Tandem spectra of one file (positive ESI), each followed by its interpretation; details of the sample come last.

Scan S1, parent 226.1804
strong (>30%): 163.1482 [C12H19+ loss of CH5NO2] 180.1747 [C12H22N+ loss of CH2O2] 226.1803 [C13H24NO2+ precursor]
medium (5-30%): 79.0544 [C6H7+] 81.0701 [C6H9+] 83.0857 [C6H11+] 93.0699 [C7H9+] 95.0856 [C7H11+] 97.0649 [C6H9O+] 97.1012 [C7H13+] 100.0757 [C5H10NO+] 107.0856 [C8H11+] 109.1012 [C8H13+] 110.0965 [C7H12N+] 111.0805 [C7H11O+] 121.1012 [C9H13+] 124.1121 [C8H14N+] 138.1278 [C9H16N+ loss of C4H8O2] 173.1326 [C13H17+ loss of 2 H2O + NH3] 181.1587 [C12H21O+ loss of CH3NO] 198.1852 208.1696 [C13H22NO+ loss of H2O]
ID: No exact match. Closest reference: Brassylic acid, O=C(O)CCCCCCCCCCCC(=O)O ([M+H-H2O]+ 227.1642), shifted by -0.9840 (+HN -O). Ion formula C13H24NO2+. Suggests O replaced by NH (such as acid to amide). The link is tentative. RT 443 s.

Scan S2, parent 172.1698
strong (>30%): 172.1698 [C10H22NO+ precursor]
medium (5-30%): 116.1072 [C6H14NO+ loss of C4H8] 130.1592 [C8H20N+ loss of C2H2O] 148.9773
weak (<5%): 89.9400 107.9506 109.1013 [C8H13+ loss of C2H9NO] 125.9610 130.9666
ID: Likely formula C10H21NO ([M+H]+, ion C10H22NO+). Class: Carboxylic acids and derivatives. Estimated probability 0.97. RT 501 s.
Chance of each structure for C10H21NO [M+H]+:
  N,N-Dibutylacetamide, CCCCN(CCCC)C(C)=O (0.17)
  none of these (0.83)

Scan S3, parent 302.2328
strong (>30%): 95.0856 [C7H11+] 109.1012 [C8H13+] 175.1483 [C13H19+] 193.1589 [C13H21O+] 210.1854 [C13H24NO+ loss of C3H8O3] 228.1961 [C13H26NO2+ loss of C3H6O2] 285.2063 [C16H29O4+ loss of NH3]
medium (5-30%): 81.0700 [C6H9+] 83.0857 [C6H11+] 93.0699 [C7H9+] 97.0652 [C6H9O+] 97.1013 [C7H13+] 111.0805 [C7H11O+] 119.0856 [C9H11+] 121.1013 [C9H13+] 133.1013 [C10H13+] 147.1169 [C11H15+] 151.1479 [C11H19+] 177.1640 [C13H21+] 211.1694 [C13H23O2+ loss of C3H9NO2] 212.2016 [C13H26NO+ loss of C3H6O3] 302.2331 [C16H32NO4+ precursor]
ID: The ion is C16H32NO4+. Estimated probability 0.93. RT 462 s.

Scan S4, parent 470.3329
strong (>30%): 87.0442 [C4H7O2+] 117.0911 [C6H13O2+] 175.1330 [C9H19O3+]
medium (5-30%): 115.0755 [C6H11O2+] 203.1276 [C10H19O4+] 233.1751 [C12H25O4+] 234.1128 [C13H16NO3+]
weak (<5%): 97.1093 99.0802 [C6H11O+] 101.0596 101.0965 155.1381 453.3076 468.2297
ID: Likely formula C22H44O9 ([M+NH4]+, ion C22H48NO9+). Estimated probability 0.96. RT 509 s.

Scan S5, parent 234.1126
strong (>30%): 135.0806 [C9H11O+ loss of C4H5NO2] 161.0964 [C11H13O+ loss of C2H3NO2] 173.0963 [C12H13O+ loss of CH3NO2] 234.1128 [C13H16NO3+ precursor]
medium (5-30%): 100.0395 [C4H6NO2+] 107.0494 [C7H7O+] 116.0708 117.0701 [C9H9+] 145.0652 [C10H9O+ loss of C3H7NO2] 145.1014 [C11H13+ loss of C2H3NO3] 147.0806 [C10H11O+ loss of C3H5NO2] 155.0861 [C12H11+ loss of CH5NO3]
weak (<5%): 91.0543 [C7H7+] 95.0493 [C6H7O+] 105.0700 [C8H9+] 115.0545 [C9H7+] 130.0783 131.0491 [C9H7O+] 133.0649 143.0860 [C11H11+ loss of C2H5NO3] 158.0726 210.9505
ID: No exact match. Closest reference: Metaxalone, Cc1cc(C)cc(OCC2CNC(=O)O2)c1 ([M+H]+ 222.1125), shifted by +12.0000 (+C). So [M+H]+ of C13H15NO3. The formula is firmer than the structure. RT 445 s.

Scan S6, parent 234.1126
strong (>30%): 135.0806 [C9H11O+ loss of C4H5NO2] 161.0963 [C11H13O+ loss of C2H3NO2] 173.0963 [C12H13O+ loss of CH3NO2] 234.1128 [C13H16NO3+ precursor]
medium (5-30%): 100.0394 [C4H6NO2+] 107.0492 [C7H7O+] 117.0700 [C9H9+] 145.0650 [C10H9O+ loss of C3H7NO2] 145.1013 [C11H13+ loss of C2H3NO3] 147.0806 [C10H11O+ loss of C3H5NO2] 155.0857 [C12H11+ loss of CH5NO3]
weak (<5%): 91.0543 [C7H7+] 105.0701 [C8H9+] 119.0855 [C9H11+] 130.0778 131.0493 [C9H7O+] 131.0856 [C10H11+] 133.0649 143.0857 [C11H11+ loss of C2H5NO3] 158.0729
ID: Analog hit: Metaxalone | Cc1cc(C)cc(OCC2CNC(=O)O2)c1 | [M+H]+ | delta +12.0000 | +C. So [M+H]+ of C13H15NO3. Treat the relationship as a lead only. RT 493 s.

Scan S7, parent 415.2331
strong (>30%): 97.1013 [C7H13+] 125.0963 [C8H13O+] 189.1123 [C9H17O4+] 227.1279 [C12H19O4+] 415.2334 [C21H35O8+ precursor]
medium (5-30%): 79.0546 [C6H7+] 81.0701 [C6H9+] 83.0858 [C6H11+] 93.0702 [C7H9+] 107.0857 [C8H11+] 135.0806 [C9H11O+] 143.1064 [C8H15O2+] 153.0912 [C9H13O2+] 171.1016 [C9H15O3+] 312.2897 397.2225 [C21H33O7+ loss of H2O]
weak (<5%): 102.9203 164.0334 173.0788 193.8728 205.0871 245.1382 [C12H21O5+]
ID: The ion is C21H35O8+. Estimated probability 0.94. RT 481 s.

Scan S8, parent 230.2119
strong (>30%): 81.0701 [C6H9+] 83.0857 [C6H11+] 95.0856 [C7H11+] 97.1013 [C7H13+] 121.1013 [C9H13+] 135.1169 [C10H15+ loss of C3H13NO2] 177.1640 [C13H21+ loss of 2 H2O + NH3] 195.1745 [C13H23O+ loss of H2O + NH3] 212.2011 [C13H26NO+ loss of H2O]
medium (5-30%): 85.1014 [C6H13+] 93.0700 [C7H9+] 97.0649 [C6H9O+] 107.0856 [C8H11+] 109.1013 [C8H13+] 111.0806 [C7H11O+] 111.1169 [C8H15+] 114.0914 [C6H12NO+] 123.1170 [C9H15+] 125.0962 [C8H13O+] 139.1118 213.1849 [C13H25O2+ loss of NH3] 230.2117 [C13H28NO2+ precursor]
ID: The ion is C13H28NO2+. Class: Fatty Acyls. Estimated probability 0.99. RT 454 s.

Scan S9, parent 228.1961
strong (>30%): 81.0701 [C6H9+] 83.0857 [C6H11+] 95.0856 [C7H11+] 109.1013 [C8H13+] 175.1482 [C13H19+ loss of 2 H2O + NH3] 193.1588 [C13H21O+ loss of H2O + NH3]
medium (5-30%): 93.0700 [C7H9+] 97.0649 [C6H9O+] 97.1012 [C7H13+] 105.0700 [C8H9+] 107.0856 [C8H11+] 111.0805 [C7H11O+] 119.0856 [C9H11+] 123.1168 [C9H15+] 133.1012 [C10H13+ loss of C3H13NO2] 135.1169 [C10H15+ loss of C3H11NO2] 137.0962 147.1169 [C11H15+ loss of C2H11NO2] 149.1326 [C11H17+ loss of C2H9NO2] 151.1482 [C11H19+ loss of C2H7NO2] 211.1694 [C13H23O2+ loss of NH3] 228.1960 [C13H26NO2+ precursor]
ID: The ion is C13H26NO2+. Class: Fatty Acyls. Estimated probability 1.00. RT 494 s.

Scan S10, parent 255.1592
strong (>30%): 195.1380 [C12H19O2+ loss of C2H4O2]
medium (5-30%): 109.1013 [C8H13+] 137.0962 [C9H13O+] 139.0754 [C8H11O2+] 149.1326 [C11H17+] 151.1482 [C11H19+] 167.1431 [C11H19O+ loss of C3H4O3] 255.1593 [C14H23O4+ precursor]
weak (<5%): 95.0856 [C7H11+] 107.0856 111.0805 125.0962 [C8H13O+] 135.0805 153.0910 175.1483 191.1432 193.1589
ID: The ion is C14H23O4+. Estimated probability 0.99. RT 506 s.

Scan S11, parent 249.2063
strong (>30%): 115.1119 [C7H15O+] 117.0912 [C6H13O2+] 173.1538 [C10H21O2+ loss of C3H8O2]
medium (5-30%): 84.9600 97.1013 [C7H13+] 99.0805 [C6H11O+] 143.9971
weak (<5%): 75.0444 100.0760 101.0963 [C6H13O+] 107.0855 [C8H11+] 109.0657 125.9866 135.1015 149.0968 162.0082 185.0485 249.2049 [C13H29O4+ precursor]
ID: Likely formula C13H28O4 ([M+H]+, ion C13H29O4+). Class: Organooxygen compounds. Estimated probability 0.98. RT 481 s.
Chance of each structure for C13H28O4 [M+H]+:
  Tri(propylene glycol) butyl ether, CCCCOCC(C)OCC(C)OCC(C)O (0.30)
  2-[2-(2-butoxypropoxy)propoxy]propan-1-ol, CCCCOC(C)COC(C)COC(C)CO (0.08)
  1-[1-(2-butoxypropoxy)propan-2-yloxy]propan-2-ol, CCCCOC(C)COCC(C)OCC(C)O (0.04)
  none of these (0.58)

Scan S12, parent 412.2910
strong (>30%): 87.0442 [C4H7O2+] 117.0911 [C6H13O2+]
medium (5-30%): 101.0599 [C5H9O2+] 175.1330 [C9H19O3+]
weak (<5%): 92.0260 115.0752 135.0804 203.1277 233.1754 [C12H25O4+] 367.2711 395.2642 [C19H39O8+ loss of NH3]
ID: Likely formula C19H38O8 ([M+NH4]+, ion C19H42NO8+). Estimated probability 0.97. RT 464 s.
Chance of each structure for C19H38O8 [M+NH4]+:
  CC(O)COC(C)COC(C)COC(C)COC(C)COC(C)COC=O (in silico) (0.14)
  CC(COC(C)COC(C)COC(C)COC(C)COC(C)CO)OC=O (in silico) (0.06)
  none of these (0.80)

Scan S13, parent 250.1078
strong (>30%): 135.0806 [C9H11O+] 159.0807 [C11H11O+ loss of C2H5NO3] 171.0807 [C12H11O+ loss of CH5NO3] 250.1079 [C13H16NO4+ precursor]
medium (5-30%): 90.0187 [C2H4NO3+] 107.0491 [C7H7O+] 131.0493 [C9H7O+] 131.0858 [C10H11+] 147.0806 [C10H11O+] 161.0962 [C11H13O+ loss of C2H3NO3] 189.0914 [C12H13O2+ loss of CH3NO2]
weak (<5%): 91.0543 [C7H7+] 105.0702 119.0858 [C9H11+] 133.0652 133.1013 143.0861 145.0649 188.1075
ID: The ion is C13H16NO4+. Estimated probability 0.99. RT 459 s.

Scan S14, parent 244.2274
strong (>30%): 226.2168 [C14H28NO+ loss of H2O] 244.2274 [C14H30NO2+ precursor]
medium (5-30%): 86.0602 [C4H8NO+] 100.0758 [C5H10NO+]
ID: Likely formula C14H29NO2 ([M+H]+, ion C14H30NO2+). Estimated probability 0.95. RT 461 s.

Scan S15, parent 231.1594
strong (>30%): 83.0857 [C6H11+] 149.1326 [C11H17+ loss of CH6O4] 167.1431 [C11H19O+ loss of CH2O2 + H2O] 231.1599 [C12H23O4+ precursor]
medium (5-30%): 79.0546 [C6H7+] 81.0701 [C6H9+] 93.0700 [C7H9+] 95.0855 [C7H11+] 97.0648 [C6H9O+] 97.1013 [C7H13+] 107.0856 [C8H11+] 109.1014 [C8H13+] 111.0805 [C7H11O+] 121.1014 [C9H13+] 125.0961 [C8H13O+] 135.1168 [C10H15+ loss of C2H8O4] 159.1170 [C12H15+ loss of H8O4] 177.1273 [C12H17O+ loss of 3 H2O] 195.1381 [C12H19O2+ loss of 2 H2O] 213.1484 [C12H21O3+ loss of H2O]
weak (<5%): 85.0649 [C5H9O+] 115.0756 [C6H11O2+]
ID: [M+H]+, C12H22O4, O=C(O)CCCCCCCCCCC(=O)O, Dodecanedioic acid [level 2] Lipid shorthand: FA 12:1;O2. Chain isomers are possible. Belongs to Fatty Acyls. RT 472 s.

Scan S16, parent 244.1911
strong (>30%): 212.1647 [C12H22NO2+ loss of CH4O]
medium (5-30%): 81.0701 [C6H9+] 83.0858 [C6H11+] 107.0857 [C8H11+] 149.1327 [C11H17+ loss of C2H9NO3] 159.1170 [C12H15+ loss of CH11NO3] 166.1593 [C11H20N+ loss of C2H6O3] 167.1432 [C11H19O+ loss of C2H7NO2] 184.1697 [C11H22NO+ loss of C2H4O2]
weak (<5%): 93.0700 [C7H9+] 95.0856 97.0649 [C6H9O+] 109.1013 111.0803 121.1012 135.1169 177.1274 [C12H17O+ loss of CH9NO2] 194.1541 213.1491 226.1803
ID: Likely formula C13H25NO3 ([M+H]+, ion C13H26NO3+). Class: Fatty Acyls. Estimated probability 1.00. RT 498 s.

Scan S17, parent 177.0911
strong (>30%): 159.0805 [C11H11O+ loss of H2O] 177.0910 [C11H13O2+ precursor]
medium (5-30%): 131.0855 [C10H11+ loss of CH2O2]
weak (<5%): 149.0232
ID: Likely formula C11H12O2 ([M+H]+, ion C11H13O2+). Estimated probability 0.77. RT 475 s.

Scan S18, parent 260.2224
strong (>30%): 116.0707 [C5H10NO2+] 260.2222 [C14H30NO3+ precursor]
medium (5-30%): 102.0551 [C4H8NO2+]
weak (<5%): 86.0601 [C4H8NO+] 172.9421 182.1895 195.9582 213.9687 219.0968 242.2120 [C14H28NO2+ loss of H2O]
ID: Likely formula C14H29NO3 ([M+H]+, ion C14H30NO3+). Estimated probability 0.89. RT 465 s.

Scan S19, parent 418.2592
strong (>30%): 135.0806 [C9H11O+] 209.1175 [C12H17O3+] 376.2125 [C21H30NO5+ loss of C3H6] 418.2593 [C24H36NO5+ precursor]
medium (5-30%): 75.0444 [C3H7O2+] 117.0911 [C6H13O2+] 161.0963 [C11H13O+] 173.0963 [C12H13O+] 208.1336 [C12H18NO2+] 251.1645 [C15H23O3+]
weak (<5%): 107.0492 [C7H7O+] 191.1070 349.0995
ID: The ion is C24H36NO5+. Class: Benzene and substituted derivatives. Estimated probability 1.00. RT 451 s.

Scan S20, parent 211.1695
strong (>30%): 81.0701 [C6H9+] 83.0858 [C6H11+] 95.0856 [C7H11+] 97.1013 [C7H13+] 109.1013 [C8H13+] 119.0856 133.1012 [C10H13+ loss of C3H10O2] 175.1483 [C13H19+ loss of 2 H2O] 193.1590 [C13H21O+ loss of H2O]
medium (5-30%): 80.9482 91.0543 [C7H7+] 93.0701 [C7H9+] 97.0652 [C6H9O+] 105.0701 [C8H9+] 107.0856 [C8H11+] 123.0806 [C8H11O+ loss of C5H12O] 135.1167 [C10H15+ loss of C3H8O2] 137.0968 [C9H13O+ loss of C4H10O] 147.1167 [C11H15+ loss of C2H8O2] 149.1328 [C11H17+ loss of C2H6O2] 151.1487 [C11H19+ loss of C2H4O2] 211.1697 [C13H23O2+ precursor]
ID: The ion is C13H23O2+. Estimated probability 1.00. RT 497 s.

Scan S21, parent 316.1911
strong (>30%): 149.0964 [C10H13O+] 316.1917 [C19H26NO3+ precursor]
medium (5-30%): 121.0651 [C8H9O+] 281.1537 [C19H21O2+ loss of H2O + NH3]
weak (<5%): 135.0804 174.1313
ID: Tentative composition C19H26NO3+. Estimated probability 0.84. RT 448 s.

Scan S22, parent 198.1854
strong (>30%): 83.0858 [C6H11+] 97.1013 [C7H13+] 163.1483 [C12H19+ loss of H2O + NH3] 181.1589 [C12H21O+ loss of NH3] 198.1854 [C12H24NO+ precursor]
medium (5-30%): 81.0701 [C6H9+] 86.0602 [C4H8NO+] 91.0544 93.0699 [C7H9+] 95.0856 [C7H11+] 97.0649 [C6H9O+] 100.0759 [C5H10NO+ loss of C7H14] 107.0856 [C8H11+ loss of C4H13NO] 109.1015 [C8H13+ loss of C4H11NO] 111.0806 [C7H11O+ loss of C5H13N] 114.0914 [C6H12NO+ loss of C6H12] 115.9642 121.1013 [C9H13+ loss of C3H11NO] 123.1169 [C9H15+ loss of C3H9NO] 125.0962 [C8H13O+ loss of C4H11N] 128.1072 [C7H14NO+ loss of C5H10] 135.1169 [C10H15+ loss of C2H9NO]
ID: Level 3: related to the [M+H-H2O]+ ion of 3-hydroxylauric acid, CCCCCCCCCC(O)CC(=O)O, with +HN -O (-0.9840 Da). Ion formula C12H24NO+. Probably O replaced by NH (such as acid to amide); the site is not known. RT 444 s.

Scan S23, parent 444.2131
strong (>30%): 234.1127 [C13H16NO3+]
medium (5-30%): 135.0805 [C9H11O+] 161.0963 [C11H13O+] 173.0963 [C12H13O+] 427.1868 [C23H27N2O6+ loss of NH3]
weak (<5%): 100.0394 147.0805
ID: The ion is C23H30N3O6+. Class: Benzene and substituted derivatives. Estimated probability 1.00. RT 488 s.

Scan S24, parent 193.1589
strong (>30%): 95.0856 [C7H11+ loss of C6H10O] 107.9600 175.1484 [C13H19+ loss of H2O] 193.1587 [C13H21O+ precursor]
medium (5-30%): 81.0702 [C6H9+] 93.0699 [C7H9+] 97.0648 [C6H9O+ loss of C7H12] 105.0701 [C8H9+ loss of C5H12O] 107.0855 [C8H11+ loss of C5H10O] 109.1012 [C8H13+ loss of C5H8O] 111.0800 [C7H11O+ loss of C6H10] 119.0857 [C9H11+ loss of C4H10O] 121.1010 [C9H13+ loss of C4H8O] 129.0202 133.1015 [C10H13+ loss of C3H8O] 135.1166 [C10H15+ loss of C3H6O] 147.1170 [C11H15+ loss of C2H6O] 149.1326 [C11H17+ loss of C2H4O] 151.9499 161.0603 169.9605
weak (<5%): 79.0545 [C6H7+]
ID: The ion is C13H21O+. May be an in-source fragment. Estimated probability 1.00. Possibly an in-source product of S20. RT 497 s.

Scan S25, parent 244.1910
strong (>30%): 180.1746 [C12H22N+ loss of CH2O2 + H2O] 226.1802 [C13H24NO2+ loss of H2O]
medium (5-30%): 81.0700 [C6H9+] 83.0856 [C6H11+] 95.0855 [C7H11+] 97.1012 [C7H13+] 107.0855 [C8H11+] 121.1011 [C9H13+] 163.1481 [C12H19+ loss of CH7NO3] 181.1586 [C12H21O+ loss of CH5NO2] 198.1851 [C12H24NO+ loss of CH2O2] 208.1695 [C13H22NO+ loss of 2 H2O]
weak (<5%): 93.0699 97.0648 111.0804 124.1120 138.1276 173.1325 [C13H17+ loss of H9NO3]
ID: Likely formula C13H25NO3 ([M+H]+, ion C13H26NO3+). Class: Fatty Acyls. Estimated probability 0.99. RT 443 s.
Chance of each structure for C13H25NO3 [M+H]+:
  13-amino-13-oxotridecanoic acid, NC(=O)CCCCCCCCCCCC(=O)O (in silico) (0.21)
  none of these (0.79)

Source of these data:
Acquired on: Q Exactive
Run details: run type: blank
Project: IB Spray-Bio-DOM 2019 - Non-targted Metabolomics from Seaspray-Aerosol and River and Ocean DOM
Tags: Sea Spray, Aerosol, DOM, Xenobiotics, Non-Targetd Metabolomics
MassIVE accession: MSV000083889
